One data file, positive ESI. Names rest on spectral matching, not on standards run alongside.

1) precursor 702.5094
++++ [over 70%]	573.4886 [C37H65O4+ loss of CH8NO4P]
++ [10 to 30%]	81.0702 [C6H9+], 93.0699 [C7H9+], 95.0857 [C7H11+], 109.1013 [C8H13+]
+ [up to 10%]	79.0545 [C6H7+], 83.0856 [C6H11+], 85.1012 [C6H13+], 107.0856 [C8H11+], 121.1012 [C9H13+], 131.0859 [C10H11+], 135.1173 [C10H15+], 169.0259 [C4H10O5P+], 239.2377 [C16H31O+]
Interpretation: Composition C38H73NO8P+; not identified further. Class: Glycerophospholipids. Elutes at 5.1 min.

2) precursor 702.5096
++++ [over 70%]	573.4889 [C37H65O4+ loss of CH8NO4P]
++ [10 to 30%]	81.0700 [C6H9+], 93.0700 [C7H9+], 95.0856 [C7H11+], 109.1014 [C8H13+], 121.1015 [C9H13+]
+ [up to 10%]	79.0547 [C6H7+], 83.0859 [C6H11+], 85.1015, 97.1011, 105.0701 [C8H9+], 107.0855 [C8H11+], 123.1167, 169.0261 [C4H10O5P+]
Interpretation: Composition C38H73NO8P+; not identified further. Class: Glycerophospholipids. Elutes at 4.9 min.

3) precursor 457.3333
++++ [over 70%]	457.3299 [C29H45O4+ (precursor)]
+++ [30 to 70%]	189.0913 [C12H13O2+], 205.0858 [C12H13O3+], 355.2277 [C23H31O3+ loss of C6H14O], 439.3207 [C29H43O3+ loss of H2O]
++ [10 to 30%]	81.0699 [C6H9+], 93.0701 [C7H9+], 95.0857 [C7H11+], 107.0859 [C8H11+], 109.1013 [C8H13+], 121.1014 [C9H13+], 135.1166 [C10H15+], 263.1637 [C16H23O3+ loss of C13H22O], 337.2140
Interpretation: Composition C29H45O4+; not identified further. Elutes at 5.0 min.

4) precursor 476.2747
++++ [over 70%]	433.2327 [C19H39NaO7P+ loss of C2H5N]
+++ [30 to 70%]	313.2737 [C19H37O3+ loss of C2H7NNaO4P]
++ [10 to 30%]	120.9663, 415.2231 [C19H37NaO6P+ loss of C2H7NO], 476.2745 [C21H44NNaO7P+ (precursor)]
+ [up to 10%]	95.0859 [C7H11+], 119.0854, 164.0090 [C2H8NNaO4P+], 195.0029 [C3H9NaO6P+], 353.2662 [C19H38NaO4+ loss of C2H6NO3P], 433.1737
Interpretation: LPE 16:0, C21H44NO7P, [M+Na]+ (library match). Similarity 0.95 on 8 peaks. Elutes at 5.1 min.

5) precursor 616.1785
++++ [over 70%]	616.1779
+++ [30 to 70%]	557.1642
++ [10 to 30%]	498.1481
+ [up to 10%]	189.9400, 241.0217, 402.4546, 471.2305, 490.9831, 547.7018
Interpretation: Not annotated. Elutes at 5.1 min.

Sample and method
Species: Cucumis melo
Mass spectrometer: Q Exactive
Treatment: Bacillus FZB42
Material: root
Study: bacterized plants
Repository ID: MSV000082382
